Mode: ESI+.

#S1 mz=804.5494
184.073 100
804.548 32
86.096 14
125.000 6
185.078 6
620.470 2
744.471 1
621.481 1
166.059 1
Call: Level 3: PC 38:7 | C46H78NO8P | [M+H]+. Eluted at 717 s. CE 15.
Peak assignments: 804.548 C46H79NO8P+ (precursor) | 184.073 C5H15NO4P+ | 125.000 C2H6O4P+ | 86.096 C5H12N+

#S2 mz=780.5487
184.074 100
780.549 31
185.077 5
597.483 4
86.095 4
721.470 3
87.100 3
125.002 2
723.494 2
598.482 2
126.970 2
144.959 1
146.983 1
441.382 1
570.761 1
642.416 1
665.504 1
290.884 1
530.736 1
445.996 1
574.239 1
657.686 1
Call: Fragments are those of a phosphatidylcholine. Mass fits PC 36:5, C44H78NO8P, as [M+H]+. Eluted at 721 s. CE 15.
Peak assignments: 780.549 C44H79NO8P+ (precursor) | 597.483 C32H70O7P+ | 184.074 C5H15NO4P+

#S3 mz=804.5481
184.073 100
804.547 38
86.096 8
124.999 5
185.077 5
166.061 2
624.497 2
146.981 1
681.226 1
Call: phosphatidylcholine; PC 38:7; C46H78NO8P; [M+H]+. Sum composition; the individual chains are not resolved. Eluted at 725 s. CE 15.
Peak assignments: 804.547 C46H79NO8P+ (precursor) | 184.073 C5H15NO4P+ | 124.999 C2H6O4P+ | 86.096 C5H12N+

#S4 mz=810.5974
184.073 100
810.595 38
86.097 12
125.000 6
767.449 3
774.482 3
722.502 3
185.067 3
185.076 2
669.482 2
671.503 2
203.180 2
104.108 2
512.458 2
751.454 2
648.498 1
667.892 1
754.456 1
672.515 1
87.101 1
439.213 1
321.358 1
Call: PC 38:4, C46H84NO8P, [M+H]+; phosphatidylcholine by its class-specific fragments. Eluted at 726 s. CE 15.
Peak assignments: 810.595 C46H85NO8P+ (precursor) | 184.073 C5H15NO4P+ | 125.000 C2H6O4P+ | 86.097 C5H12N+

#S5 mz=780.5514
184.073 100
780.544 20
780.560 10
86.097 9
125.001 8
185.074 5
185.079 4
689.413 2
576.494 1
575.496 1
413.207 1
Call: [M+H]+ of PC 36:5, C44H78NO8P (rule-based lipid annotation). Eluted at 730 s. CE 15.
Peak assignments: 780.560 C44H79NO8P+ (precursor) | 184.073 C5H15NO4P+ | 125.001 C2H6O4P+ | 86.097 C5H12N+

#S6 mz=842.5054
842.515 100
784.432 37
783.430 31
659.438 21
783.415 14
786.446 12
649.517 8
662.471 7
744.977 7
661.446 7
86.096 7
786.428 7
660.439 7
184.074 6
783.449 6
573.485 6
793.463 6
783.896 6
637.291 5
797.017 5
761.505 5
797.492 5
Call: Lipid PC 38:7 (C46H78NO8P, [M+K]+); chains and positions are not fixed. This ion alone may not settle the call. (p = 0.91). Eluted at 731 s. CE 15.
Peak assignments: 842.515 C46H78KNO8P+ (precursor) | 797.492 C45H75KO7P+ (CH3NO lost) | 786.446 C42H70KNO8P+ (C4H8 lost) | 784.432 C42H68KNO8P+ (C4H10 lost) | 573.485 C37H65O4+ | 86.096 C5H12N+

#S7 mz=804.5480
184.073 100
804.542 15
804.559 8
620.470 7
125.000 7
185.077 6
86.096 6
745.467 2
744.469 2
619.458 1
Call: [M+H]+ of PC 38:7, C46H78NO8P (rule-based lipid annotation). Eluted at 734 s. CE 15.
Peak assignments: 804.559 C46H79NO8P+ (precursor) | 620.470 C40H62NO4+ | 184.073 C5H15NO4P+ | 125.000 C2H6O4P+ | 86.096 C5H12N+

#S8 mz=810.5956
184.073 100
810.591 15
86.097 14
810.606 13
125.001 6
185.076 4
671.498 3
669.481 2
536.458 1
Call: Fragments are those of a phosphatidylcholine. Mass fits PC 38:4, C46H84NO8P, as [M+H]+. Eluted at 735 s. CE 15.
Peak assignments: 810.606 C46H85NO8P+ (precursor) | 810.591 C46H85NO8P+ (precursor) | 184.073 C5H15NO4P+ | 125.001 C2H6O4P+ | 86.097 C5H12N+

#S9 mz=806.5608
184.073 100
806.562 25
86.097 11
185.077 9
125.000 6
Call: Lipid PC 38:6 (C46H80NO8P, [M+H]+); chains and positions are not fixed. (p = 0.97). Eluted at 735 s. CE 15.
Peak assignments: 806.562 C46H81NO8P+ (precursor) | 184.073 C5H15NO4P+ | 125.000 C2H6O4P+ | 86.097 C5H12N+

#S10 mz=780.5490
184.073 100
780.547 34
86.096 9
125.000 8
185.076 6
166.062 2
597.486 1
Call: Fragments are those of a phosphatidylcholine. Mass fits PC 36:5, C44H78NO8P, as [M+H]+. Eluted at 737 s. CE 15.
Peak assignments: 780.547 C44H79NO8P+ (precursor) | 184.073 C5H15NO4P+ | 125.000 C2H6O4P+ | 86.096 C5H12N+

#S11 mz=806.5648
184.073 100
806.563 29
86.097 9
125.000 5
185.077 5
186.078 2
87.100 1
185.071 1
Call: Level 3: PC 38:6 | C46H80NO8P | [M+H]+. Eluted at 741 s. CE 15.
Peak assignments: 806.563 C46H81NO8P+ (precursor) | 184.073 C5H15NO4P+ | 125.000 C2H6O4P+ | 86.097 C5H12N+

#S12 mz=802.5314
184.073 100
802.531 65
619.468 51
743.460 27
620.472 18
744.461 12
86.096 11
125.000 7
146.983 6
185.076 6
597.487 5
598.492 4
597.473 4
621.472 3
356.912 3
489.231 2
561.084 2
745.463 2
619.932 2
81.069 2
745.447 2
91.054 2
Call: The ion is C44H78NNaO8P+. Class: Glycerophospholipids. (p = 0.94). Eluted at 742 s. CE 15.
Peak assignments: 802.531 C44H78NNaO8P+ (precursor) | 743.460 C41H69NaO8P+ (C3H9N lost) | 146.983 C2H5NaO4P+ | 86.096 C5H12N+

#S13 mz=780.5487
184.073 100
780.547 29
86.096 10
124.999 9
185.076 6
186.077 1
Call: Fragments are those of a phosphatidylcholine. Mass fits PC 36:5, C44H78NO8P, as [M+H]+. Eluted at 745 s. CE 15.
Peak assignments: 780.547 C44H79NO8P+ (precursor) | 184.073 C5H15NO4P+ | 124.999 C2H6O4P+ | 86.096 C5H12N+

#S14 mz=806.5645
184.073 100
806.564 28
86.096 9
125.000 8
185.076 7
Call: Lipid PC 38:6 (C46H80NO8P, [M+H]+); chains and positions are not fixed. (p = 0.97). Eluted at 750 s. CE 15.
Peak assignments: 806.564 C46H81NO8P+ (precursor) | 184.073 C5H15NO4P+ | 125.000 C2H6O4P+ | 86.096 C5H12N+

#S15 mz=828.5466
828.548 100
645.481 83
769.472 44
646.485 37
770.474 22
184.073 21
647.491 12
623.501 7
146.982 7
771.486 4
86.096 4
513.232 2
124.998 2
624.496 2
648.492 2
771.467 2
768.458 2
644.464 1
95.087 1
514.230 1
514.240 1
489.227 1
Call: The ion is C46H80NNaO8P+. (p = 0.98). Eluted at 751 s. CE 15.
Peak assignments: 828.548 C46H80NNaO8P+ (precursor) | 146.982 C2H5NaO4P+ | 86.096 C5H12N+

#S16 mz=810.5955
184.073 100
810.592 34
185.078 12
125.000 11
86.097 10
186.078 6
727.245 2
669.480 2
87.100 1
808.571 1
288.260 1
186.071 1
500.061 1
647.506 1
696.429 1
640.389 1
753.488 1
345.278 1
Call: [M+H]+ of PC 38:4, C46H84NO8P (rule-based lipid annotation). Eluted at 752 s. CE 15.
Peak assignments: 810.592 C46H85NO8P+ (precursor) | 184.073 C5H15NO4P+ | 125.000 C2H6O4P+ | 86.097 C5H12N+

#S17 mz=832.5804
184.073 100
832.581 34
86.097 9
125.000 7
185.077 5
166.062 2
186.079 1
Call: Lipid: PC 40:7 (C48H82NO8P, [M+H]+). Eluted at 754 s. CE 15.
Peak assignments: 832.581 C48H83NO8P+ (precursor) | 184.073 C5H15NO4P+ | 125.000 C2H6O4P+ | 86.097 C5H12N+

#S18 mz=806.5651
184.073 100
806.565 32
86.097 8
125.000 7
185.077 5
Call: Lipid PC 38:6 (C46H80NO8P, [M+H]+); chains and positions are not fixed. (p = 0.97). Eluted at 756 s. CE 15.
Peak assignments: 806.565 C46H81NO8P+ (precursor) | 184.073 C5H15NO4P+ | 125.000 C2H6O4P+ | 86.097 C5H12N+

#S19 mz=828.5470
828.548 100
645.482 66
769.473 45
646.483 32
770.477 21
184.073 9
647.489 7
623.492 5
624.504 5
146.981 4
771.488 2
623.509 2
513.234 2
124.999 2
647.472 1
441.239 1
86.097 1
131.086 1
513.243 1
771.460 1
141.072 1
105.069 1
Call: The ion is C46H80NNaO8P+. (p = 0.98). Eluted at 758 s. CE 15.

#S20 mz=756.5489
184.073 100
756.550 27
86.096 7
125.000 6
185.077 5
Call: Likely formula C42H78NO8P ([M+H]+, ion C42H79NO8P+). (p = 0.98). Eluted at 759 s. CE 15.
Peak assignments: 756.550 C42H79NO8P+ (precursor) | 184.073 C5H15NO4P+ | 125.000 C2H6O4P+ | 86.096 C5H12N+

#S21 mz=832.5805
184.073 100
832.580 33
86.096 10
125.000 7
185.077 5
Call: Likely formula C48H82NO8P ([M+H]+, ion C48H83NO8P+). (p = 0.99). Eluted at 762 s. CE 15.
Peak assignments: 832.580 C48H83NO8P+ (precursor) | 184.073 C5H15NO4P+ | 125.000 C2H6O4P+ | 86.096 C5H12N+

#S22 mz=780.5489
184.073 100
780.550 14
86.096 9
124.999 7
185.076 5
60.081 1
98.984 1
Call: Level 3: PC 36:5 | C44H78NO8P | [M+H]+. Eluted at 763 s. CE 15.
Peak assignments: 780.550 C44H79NO8P+ (precursor) | 184.073 C5H15NO4P+ | 124.999 C2H6O4P+ | 86.096 C5H12N+

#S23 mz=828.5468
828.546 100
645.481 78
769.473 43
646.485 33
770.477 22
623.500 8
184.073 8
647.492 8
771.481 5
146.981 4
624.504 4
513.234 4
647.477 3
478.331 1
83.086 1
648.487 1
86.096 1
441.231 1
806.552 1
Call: The ion is C46H80NNaO8P+. (p = 0.98). Eluted at 765 s. CE 15.
Peak assignments: 828.546 C46H80NNaO8P+ (precursor) | 770.477 C42H70NNaO8P+ (C4H10 lost) | 769.473 C43H71NaO8P+ (C3H9N lost) | 146.981 C2H5NaO4P+

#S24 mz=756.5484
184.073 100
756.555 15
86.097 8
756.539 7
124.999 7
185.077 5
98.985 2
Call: phosphatidylcholine; PC 34:3; C42H78NO8P; [M+H]+. Eluted at 766 s. CE 15.
Peak assignments: 756.555 C42H79NO8P+ (precursor) | 184.073 C5H15NO4P+ | 124.999 C2H6O4P+ | 86.097 C5H12N+

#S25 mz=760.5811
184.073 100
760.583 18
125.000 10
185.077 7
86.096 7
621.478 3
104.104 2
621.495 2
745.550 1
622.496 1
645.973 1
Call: PC 34:1, C42H82NO8P, [M+H]+; phosphatidylcholine by its class-specific fragments. Eluted at 772 s. CE 15.
Peak assignments: 760.583 C42H83NO8P+ (precursor) | 184.073 C5H15NO4P+ | 125.000 C2H6O4P+ | 86.096 C5H12N+

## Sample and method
Instrument: Waters SYNAPT G2-S
